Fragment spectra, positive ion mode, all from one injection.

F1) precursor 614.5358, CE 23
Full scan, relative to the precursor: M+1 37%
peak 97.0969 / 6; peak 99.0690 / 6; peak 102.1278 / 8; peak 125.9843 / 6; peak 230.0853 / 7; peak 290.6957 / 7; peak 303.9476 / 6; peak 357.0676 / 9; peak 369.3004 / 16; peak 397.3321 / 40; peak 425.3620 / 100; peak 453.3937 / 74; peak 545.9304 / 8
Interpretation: The ion is C36H72NO6+. Likely class: Glycerolipids. RT 663 s.
Peak assignments: 453.3937 = C28H53O4+; 425.3620 = C26H49O4+; 397.3321 = C24H45O4+; 369.3004 = C22H41O4+

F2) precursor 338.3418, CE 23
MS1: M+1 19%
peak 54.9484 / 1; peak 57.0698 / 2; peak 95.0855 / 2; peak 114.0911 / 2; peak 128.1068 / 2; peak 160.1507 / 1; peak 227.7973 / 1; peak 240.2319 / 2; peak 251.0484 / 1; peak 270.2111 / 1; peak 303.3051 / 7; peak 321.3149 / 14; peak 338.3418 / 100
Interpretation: Likely formula C22H43NO ([M+H]+, ion C22H44NO+). RT 664 s.
Peak assignments: 338.3418 = precursor; 321.3149 = C22H41O+ (loss of NH3); 303.3051 = C22H39+ (loss of H2O + NH3); 240.2319 = C15H30NO+ (loss of C7H14); 128.1068 = C7H14NO+; 114.0911 = C6H12NO+; 95.0855 = C7H11+; 57.0698 = C4H9+

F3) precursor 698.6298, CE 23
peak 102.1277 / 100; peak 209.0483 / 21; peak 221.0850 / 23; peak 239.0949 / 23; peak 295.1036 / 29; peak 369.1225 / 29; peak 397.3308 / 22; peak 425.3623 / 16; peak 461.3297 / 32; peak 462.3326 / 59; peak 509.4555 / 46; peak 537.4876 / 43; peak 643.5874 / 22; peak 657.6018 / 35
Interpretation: The ion is C42H84NO6+. Likely class: Glycerolipids. RT 661 s.
Peak assignments: 657.6018 = C40H81O6+ (loss of C2H3N); 643.5874 = C39H79O6+ (loss of C3H5N); 537.4876 = C34H65O4+; 509.4555 = C32H61O4+; 425.3623 = C26H49O4+; 397.3308 = C24H45O4+

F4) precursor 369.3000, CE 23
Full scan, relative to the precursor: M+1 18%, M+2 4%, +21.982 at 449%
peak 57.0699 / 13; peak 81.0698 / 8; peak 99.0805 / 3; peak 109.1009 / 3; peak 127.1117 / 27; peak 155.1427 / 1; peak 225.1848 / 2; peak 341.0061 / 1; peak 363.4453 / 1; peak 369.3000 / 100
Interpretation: The ion is C22H41O4+. Likely class: Fatty Acyls. May be an in-source fragment. RT 656 s.
Peak assignments: 369.3000 = precursor; 225.1848 = C14H25O2+; 155.1427 = C10H19O+; 127.1117 = C8H15O+; 109.1009 = C8H13+; 99.0805 = C6H11O+; 81.0698 = C6H9+; 57.0699 = C4H9+

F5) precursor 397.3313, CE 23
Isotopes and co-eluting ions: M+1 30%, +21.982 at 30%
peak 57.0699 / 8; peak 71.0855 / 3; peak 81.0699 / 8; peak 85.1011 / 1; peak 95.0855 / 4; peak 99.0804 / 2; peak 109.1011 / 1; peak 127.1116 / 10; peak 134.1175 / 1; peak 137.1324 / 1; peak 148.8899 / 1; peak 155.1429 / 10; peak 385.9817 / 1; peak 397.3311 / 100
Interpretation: The ion is C24H45O4+. Likely class: Fatty Acyls. May be an in-source fragment. RT 659 s.
Peak assignments: 397.3311 = precursor; 155.1429 = C10H19O+; 137.1324 = C10H17+; 127.1116 = C8H15O+; 109.1011 = C8H13+; 99.0804 = C6H11O+; 95.0855 = C7H11+; 85.1011 = C6H13+; 81.0699 = C6H9+; 71.0855 = C5H11+; 57.0699 = C4H9+

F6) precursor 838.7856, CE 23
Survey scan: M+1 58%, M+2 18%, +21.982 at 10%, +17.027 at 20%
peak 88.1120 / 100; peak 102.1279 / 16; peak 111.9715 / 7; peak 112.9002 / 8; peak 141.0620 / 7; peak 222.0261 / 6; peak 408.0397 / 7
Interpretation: The ion is C52H104NO6+. RT 676 s.

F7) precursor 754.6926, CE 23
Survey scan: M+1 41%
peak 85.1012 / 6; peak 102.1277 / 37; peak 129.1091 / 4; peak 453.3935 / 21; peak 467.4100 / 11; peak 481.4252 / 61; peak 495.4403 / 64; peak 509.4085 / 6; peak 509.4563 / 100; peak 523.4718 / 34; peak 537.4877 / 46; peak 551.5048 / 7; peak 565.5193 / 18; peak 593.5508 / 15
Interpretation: The ion is C46H92NO6+. Likely class: Glycerolipids. RT 655 s.
Peak assignments: 593.5508 = C38H73O4+; 565.5193 = C36H69O4+; 537.4877 = C34H65O4+; 523.4718 = C33H63O4+; 509.4563 = C32H61O4+; 495.4403 = C31H59O4+; 481.4252 = C30H57O4+; 467.4100 = C29H55O4+; 453.3935 = C28H53O4+; 85.1012 = C6H13+

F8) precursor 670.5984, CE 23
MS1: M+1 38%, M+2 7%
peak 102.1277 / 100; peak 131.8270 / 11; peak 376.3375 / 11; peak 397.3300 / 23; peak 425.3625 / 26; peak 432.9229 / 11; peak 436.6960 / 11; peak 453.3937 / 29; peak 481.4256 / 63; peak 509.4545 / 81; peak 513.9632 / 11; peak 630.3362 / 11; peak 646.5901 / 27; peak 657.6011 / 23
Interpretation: The ion is C40H80NO6+. Likely class: Glycerolipids. RT 666 s.
Peak assignments: 481.4256 = C30H57O4+; 453.3937 = C28H53O4+; 425.3625 = C26H49O4+; 397.3300 = C24H45O4+

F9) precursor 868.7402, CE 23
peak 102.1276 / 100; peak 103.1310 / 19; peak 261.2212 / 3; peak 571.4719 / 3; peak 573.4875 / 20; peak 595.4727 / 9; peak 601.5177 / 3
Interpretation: The ion is C55H98NO6+. Likely class: Glycerolipids. RT 674 s.
Peak assignments: 595.4727 = C39H63O4+; 573.4875 = C37H65O4+

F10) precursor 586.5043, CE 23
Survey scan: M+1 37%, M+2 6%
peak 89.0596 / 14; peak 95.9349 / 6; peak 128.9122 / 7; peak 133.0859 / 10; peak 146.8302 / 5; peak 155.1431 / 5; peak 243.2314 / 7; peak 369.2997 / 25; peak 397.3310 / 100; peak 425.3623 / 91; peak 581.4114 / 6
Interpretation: Tentative composition C34H68NO6+. RT 666 s.
Peak assignments: 425.3623 = C26H49O4+; 397.3310 = C24H45O4+; 369.2997 = C22H41O4+; 243.2314 = C15H31O2+; 155.1431 = C10H19O+

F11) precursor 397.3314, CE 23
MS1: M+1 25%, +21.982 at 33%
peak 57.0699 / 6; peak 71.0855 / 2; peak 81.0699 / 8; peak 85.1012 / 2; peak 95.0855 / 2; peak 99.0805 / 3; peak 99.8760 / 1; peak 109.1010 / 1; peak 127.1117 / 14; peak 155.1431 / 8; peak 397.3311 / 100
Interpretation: The ion is C24H45O4+. Likely class: Fatty Acyls. May be an in-source fragment. RT 681 s.
Peak assignments: 397.3311 = precursor; 155.1431 = C10H19O+; 127.1117 = C8H15O+; 109.1010 = C8H13+; 99.0805 = C6H11O+; 95.0855 = C7H11+; 85.1012 = C6H13+; 81.0699 = C6H9+; 71.0855 = C5H11+; 57.0699 = C4H9+

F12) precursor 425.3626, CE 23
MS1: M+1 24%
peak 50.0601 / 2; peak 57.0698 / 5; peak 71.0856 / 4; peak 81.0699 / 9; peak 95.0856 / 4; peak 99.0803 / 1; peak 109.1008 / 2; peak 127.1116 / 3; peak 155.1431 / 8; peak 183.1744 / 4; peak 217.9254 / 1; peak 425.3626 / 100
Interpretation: The ion is C26H49O4+. May be an in-source fragment. RT 659 s.
Peak assignments: 425.3626 = precursor; 183.1744 = C12H23O+; 155.1431 = C10H19O+; 127.1116 = C8H15O+; 109.1008 = C8H13+; 99.0803 = C6H11O+; 95.0856 = C7H11+; 81.0699 = C6H9+; 71.0856 = C5H11+; 57.0698 = C4H9+

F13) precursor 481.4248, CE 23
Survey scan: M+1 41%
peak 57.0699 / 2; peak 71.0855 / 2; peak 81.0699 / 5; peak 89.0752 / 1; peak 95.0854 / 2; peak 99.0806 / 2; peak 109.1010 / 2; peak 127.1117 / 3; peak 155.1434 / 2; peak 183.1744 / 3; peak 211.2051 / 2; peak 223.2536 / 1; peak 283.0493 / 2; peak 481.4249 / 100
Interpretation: The ion is C30H57O4+. Likely class: Glycerolipids. May be an in-source fragment. RT 675 s.
Peak assignments: 481.4249 = precursor; 211.2051 = C14H27O+; 183.1744 = C12H23O+; 155.1434 = C10H19O+; 127.1117 = C8H15O+; 109.1010 = C8H13+; 99.0806 = C6H11O+; 95.0854 = C7H11+; 81.0699 = C6H9+; 71.0855 = C5H11+; 57.0699 = C4H9+

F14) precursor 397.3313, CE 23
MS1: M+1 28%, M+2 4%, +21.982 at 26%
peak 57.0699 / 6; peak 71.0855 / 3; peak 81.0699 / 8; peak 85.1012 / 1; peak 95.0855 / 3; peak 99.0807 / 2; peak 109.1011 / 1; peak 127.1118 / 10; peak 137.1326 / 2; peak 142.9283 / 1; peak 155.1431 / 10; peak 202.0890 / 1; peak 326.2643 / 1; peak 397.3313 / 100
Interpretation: The ion is C24H45O4+. Likely class: Fatty Acyls. May be an in-source fragment. RT 670 s.
Peak assignments: 397.3313 = precursor; 155.1431 = C10H19O+; 137.1326 = C10H17+; 127.1118 = C8H15O+; 109.1011 = C8H13+; 99.0807 = C6H11O+; 95.0855 = C7H11+; 85.1012 = C6H13+; 81.0699 = C6H9+; 71.0855 = C5H11+; 57.0699 = C4H9+

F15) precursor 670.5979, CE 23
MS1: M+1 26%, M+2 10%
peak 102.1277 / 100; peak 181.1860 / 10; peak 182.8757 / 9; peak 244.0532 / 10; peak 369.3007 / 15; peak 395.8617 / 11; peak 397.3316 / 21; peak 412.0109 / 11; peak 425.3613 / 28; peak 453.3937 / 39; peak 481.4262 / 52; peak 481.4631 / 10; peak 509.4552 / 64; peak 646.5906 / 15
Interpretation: The ion is C40H80NO6+. Likely class: Glycerolipids. RT 677 s.
Peak assignments: 509.4552 = C32H61O4+; 481.4262 = C30H57O4+; 453.3937 = C28H53O4+; 425.3613 = C26H49O4+; 397.3316 = C24H45O4+; 369.3007 = C22H41O4+

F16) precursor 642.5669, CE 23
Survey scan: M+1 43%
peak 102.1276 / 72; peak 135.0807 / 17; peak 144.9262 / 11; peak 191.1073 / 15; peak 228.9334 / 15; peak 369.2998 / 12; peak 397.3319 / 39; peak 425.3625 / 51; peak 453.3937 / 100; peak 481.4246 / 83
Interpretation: The ion is C38H76NO6+. Likely class: Glycerolipids. RT 680 s.
Peak assignments: 481.4246 = C30H57O4+; 453.3937 = C28H53O4+; 425.3625 = C26H49O4+; 397.3319 = C24H45O4+; 369.2998 = C22H41O4+; 191.1073 = C12H15O2+; 135.0807 = C9H11O+

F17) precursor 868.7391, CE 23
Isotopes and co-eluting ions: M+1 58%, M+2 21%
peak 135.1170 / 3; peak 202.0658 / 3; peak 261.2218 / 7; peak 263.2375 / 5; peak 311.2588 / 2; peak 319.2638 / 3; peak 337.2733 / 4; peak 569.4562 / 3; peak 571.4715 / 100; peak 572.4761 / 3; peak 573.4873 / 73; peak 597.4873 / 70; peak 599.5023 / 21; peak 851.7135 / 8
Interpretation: Lipid: TG 52:6 (C55H94O6, [M+NH4]+). RT 663 s.
Peak assignments: 851.7135 = C55H95O6+ (loss of NH3); 599.5023 = C39H67O4+; 597.4873 = C39H65O4+; 573.4873 = C37H65O4+; 571.4715 = C37H63O4+; 263.2375 = C18H31O+; 261.2218 = C18H29O+

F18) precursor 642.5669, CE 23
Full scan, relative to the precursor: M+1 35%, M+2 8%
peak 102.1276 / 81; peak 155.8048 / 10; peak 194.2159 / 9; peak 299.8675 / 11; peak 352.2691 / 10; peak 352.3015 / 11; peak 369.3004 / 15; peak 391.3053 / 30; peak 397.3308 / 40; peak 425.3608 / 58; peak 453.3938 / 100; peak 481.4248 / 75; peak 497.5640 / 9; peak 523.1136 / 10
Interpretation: The ion is C38H76NO6+. Likely class: Glycerolipids. RT 658 s.
Peak assignments: 481.4248 = C30H57O4+; 453.3938 = C28H53O4+; 397.3308 = C24H45O4+; 391.3053 = C21H43O6+; 369.3004 = C22H41O4+; 352.2691 = C17H38NO6+

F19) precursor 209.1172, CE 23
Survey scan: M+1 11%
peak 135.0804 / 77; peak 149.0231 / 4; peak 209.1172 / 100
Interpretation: The ion is C12H17O3+. RT 667 s.
Peak assignments: 209.1172 = precursor; 135.0804 = C9H11O+ (loss of C3H6O2)

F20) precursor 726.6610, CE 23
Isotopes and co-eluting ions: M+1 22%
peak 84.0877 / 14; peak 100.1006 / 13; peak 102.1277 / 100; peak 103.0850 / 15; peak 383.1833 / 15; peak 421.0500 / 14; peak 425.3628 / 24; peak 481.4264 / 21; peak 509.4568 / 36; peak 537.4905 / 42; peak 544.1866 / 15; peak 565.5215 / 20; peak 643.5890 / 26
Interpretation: The ion is C44H88NO6+. Likely class: Glycerolipids. RT 659 s.
Peak assignments: 643.5890 = C42H77NO3+•; 509.4568 = C32H61O4+; 425.3628 = C26H49O4+

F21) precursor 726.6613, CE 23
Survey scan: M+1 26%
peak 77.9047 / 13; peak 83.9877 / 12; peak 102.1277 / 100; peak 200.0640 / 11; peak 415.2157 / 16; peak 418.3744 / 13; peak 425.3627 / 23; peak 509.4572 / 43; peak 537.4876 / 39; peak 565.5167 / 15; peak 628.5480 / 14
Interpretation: The ion is C44H88NO6+. Likely class: Glycerolipids. RT 669 s.
Peak assignments: 537.4876 = C34H65O4+; 509.4572 = C32H61O4+; 425.3627 = C26H49O4+

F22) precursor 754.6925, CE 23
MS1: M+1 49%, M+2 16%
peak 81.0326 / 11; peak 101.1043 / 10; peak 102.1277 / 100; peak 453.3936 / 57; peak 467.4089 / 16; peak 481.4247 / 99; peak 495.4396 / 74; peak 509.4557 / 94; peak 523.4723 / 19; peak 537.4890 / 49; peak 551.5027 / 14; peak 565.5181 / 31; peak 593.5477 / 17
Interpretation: The ion is C46H92NO6+. Likely class: Glycerolipids. RT 666 s.
Peak assignments: 565.5181 = C36H69O4+; 551.5027 = C35H67O4+; 537.4890 = C34H65O4+; 523.4723 = C33H63O4+; 509.4557 = C32H61O4+; 495.4396 = C31H59O4+; 481.4247 = C30H57O4+; 467.4089 = C29H55O4+; 453.3936 = C28H53O4+; 81.0326 = C5H5O+

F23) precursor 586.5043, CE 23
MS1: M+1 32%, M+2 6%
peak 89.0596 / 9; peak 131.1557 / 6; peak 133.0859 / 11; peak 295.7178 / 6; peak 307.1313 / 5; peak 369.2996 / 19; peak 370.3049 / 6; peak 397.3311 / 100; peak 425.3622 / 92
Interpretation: Likely formula C34H64O6 ([M+NH4]+, ion C34H68NO6+). Likely class: Glycerolipids. RT 655 s.
Peak assignments: 425.3622 = C26H49O4+; 397.3311 = C24H45O4+; 369.2996 = C22H41O4+

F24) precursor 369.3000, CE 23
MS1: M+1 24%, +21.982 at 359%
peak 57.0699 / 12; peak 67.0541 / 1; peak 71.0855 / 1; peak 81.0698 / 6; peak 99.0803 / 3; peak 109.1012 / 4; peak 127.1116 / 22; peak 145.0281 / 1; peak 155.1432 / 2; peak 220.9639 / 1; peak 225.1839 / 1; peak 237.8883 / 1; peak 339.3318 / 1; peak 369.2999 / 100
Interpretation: The ion is C22H41O4+. Likely class: Fatty Acyls. May be an in-source fragment. RT 667 s.
Peak assignments: 369.2999 = precursor; 225.1839 = C14H25O2+; 155.1432 = C10H19O+; 127.1116 = C8H15O+; 109.1012 = C8H13+; 99.0803 = C6H11O+; 81.0698 = C6H9+; 71.0855 = C5H11+; 67.0541 = C5H7+; 57.0699 = C4H9+

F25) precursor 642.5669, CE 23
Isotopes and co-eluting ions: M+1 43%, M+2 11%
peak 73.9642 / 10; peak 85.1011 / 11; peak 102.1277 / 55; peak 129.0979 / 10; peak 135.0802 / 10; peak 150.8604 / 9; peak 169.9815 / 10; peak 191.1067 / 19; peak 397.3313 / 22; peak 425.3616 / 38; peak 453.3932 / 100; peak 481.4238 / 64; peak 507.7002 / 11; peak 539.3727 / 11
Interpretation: The ion is C38H76NO6+. Likely class: Glycerolipids. RT 669 s.
Peak assignments: 481.4238 = C30H57O4+; 453.3932 = C28H53O4+; 425.3616 = C26H49O4+; 397.3313 = C24H45O4+; 191.1067 = C12H15O2+; 135.0802 = C9H11O+; 85.1011 = C6H13+

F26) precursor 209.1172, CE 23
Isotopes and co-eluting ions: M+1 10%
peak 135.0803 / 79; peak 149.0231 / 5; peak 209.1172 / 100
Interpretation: The ion is C12H17O3+. RT 655 s.
Peak assignments: 209.1172 = precursor; 135.0803 = C9H11O+ (loss of C3H6O2)

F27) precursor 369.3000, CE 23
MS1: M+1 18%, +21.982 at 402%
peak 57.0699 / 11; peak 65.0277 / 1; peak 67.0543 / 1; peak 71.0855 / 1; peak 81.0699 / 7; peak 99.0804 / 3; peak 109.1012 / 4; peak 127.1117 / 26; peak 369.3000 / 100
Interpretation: The ion is C22H41O4+. Likely class: Fatty Acyls. May be an in-source fragment. RT 677 s.
Peak assignments: 369.3000 = precursor; 127.1117 = C8H15O+; 109.1012 = C8H13+; 99.0804 = C6H11O+; 81.0699 = C6H9+; 71.0855 = C5H11+; 57.0699 = C4H9+

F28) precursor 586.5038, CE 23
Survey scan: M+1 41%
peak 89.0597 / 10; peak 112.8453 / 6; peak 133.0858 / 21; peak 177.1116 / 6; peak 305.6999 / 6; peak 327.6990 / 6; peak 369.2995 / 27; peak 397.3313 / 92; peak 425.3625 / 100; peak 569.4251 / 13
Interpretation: Tentative composition C34H68NO6+. RT 677 s.
Peak assignments: 425.3625 = C26H49O4+; 397.3313 = C24H45O4+; 369.2995 = C22H41O4+

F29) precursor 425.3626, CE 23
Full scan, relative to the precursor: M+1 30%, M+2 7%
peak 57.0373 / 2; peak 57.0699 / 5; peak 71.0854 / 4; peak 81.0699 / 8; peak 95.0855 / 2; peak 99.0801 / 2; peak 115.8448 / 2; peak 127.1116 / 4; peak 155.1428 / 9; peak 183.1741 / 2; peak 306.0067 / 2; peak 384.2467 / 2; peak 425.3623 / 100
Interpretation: The ion is C26H49O4+. May be an in-source fragment. RT 670 s.
Peak assignments: 425.3623 = precursor; 183.1741 = C12H23O+; 155.1428 = C10H19O+; 127.1116 = C8H15O+; 99.0801 = C6H11O+; 95.0855 = C7H11+; 81.0699 = C6H9+; 71.0854 = C5H11+; 57.0699 = C4H9+

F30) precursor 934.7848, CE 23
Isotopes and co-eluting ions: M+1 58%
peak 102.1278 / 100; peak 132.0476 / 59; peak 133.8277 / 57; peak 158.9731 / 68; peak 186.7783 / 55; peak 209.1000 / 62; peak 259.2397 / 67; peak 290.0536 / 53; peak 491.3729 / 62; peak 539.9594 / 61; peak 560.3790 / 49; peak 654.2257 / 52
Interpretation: Unknown. RT 655 s.

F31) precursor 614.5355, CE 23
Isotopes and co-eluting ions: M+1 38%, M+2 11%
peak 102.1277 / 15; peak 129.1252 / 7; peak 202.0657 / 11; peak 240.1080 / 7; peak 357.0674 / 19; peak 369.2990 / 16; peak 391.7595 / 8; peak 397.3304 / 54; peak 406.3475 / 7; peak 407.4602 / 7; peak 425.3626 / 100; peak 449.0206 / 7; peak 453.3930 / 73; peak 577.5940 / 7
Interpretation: Likely formula C36H68O6 ([M+NH4]+, ion C36H72NO6+). Likely class: Glycerolipids. RT 673 s.
Peak assignments: 453.3930 = C28H53O4+; 425.3626 = C26H49O4+; 407.4602 = C29H59+; 397.3304 = C24H45O4+; 369.2990 = C22H41O4+

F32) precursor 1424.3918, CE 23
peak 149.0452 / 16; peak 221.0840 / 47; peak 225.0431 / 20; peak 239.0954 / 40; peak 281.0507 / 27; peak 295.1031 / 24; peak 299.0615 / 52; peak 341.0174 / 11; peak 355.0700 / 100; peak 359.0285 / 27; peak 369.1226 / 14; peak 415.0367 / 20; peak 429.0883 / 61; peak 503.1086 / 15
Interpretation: Not annotated. RT 680 s.

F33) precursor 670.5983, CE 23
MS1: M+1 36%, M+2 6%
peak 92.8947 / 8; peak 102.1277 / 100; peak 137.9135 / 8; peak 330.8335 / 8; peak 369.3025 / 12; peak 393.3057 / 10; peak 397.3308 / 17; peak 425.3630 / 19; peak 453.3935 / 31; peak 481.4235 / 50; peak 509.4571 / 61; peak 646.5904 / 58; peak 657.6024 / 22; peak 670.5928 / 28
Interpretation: The ion is C40H80NO6+. Likely class: Glycerolipids. RT 655 s.
Peak assignments: 670.5928 = precursor; 509.4571 = C32H61O4+; 481.4235 = C30H57O4+; 453.3935 = C28H53O4+; 425.3630 = C26H49O4+; 397.3308 = C24H45O4+

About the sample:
Organism: Homo sapiens
Acquired on: Thermo Orbitrap Exploris 240
Treatment: HCMV infection (TB40/E-GFP)
Time: 72 hours post infection
Material: cultured fibroblast cells
Strain: HFF-hTERT fibroblasts
Run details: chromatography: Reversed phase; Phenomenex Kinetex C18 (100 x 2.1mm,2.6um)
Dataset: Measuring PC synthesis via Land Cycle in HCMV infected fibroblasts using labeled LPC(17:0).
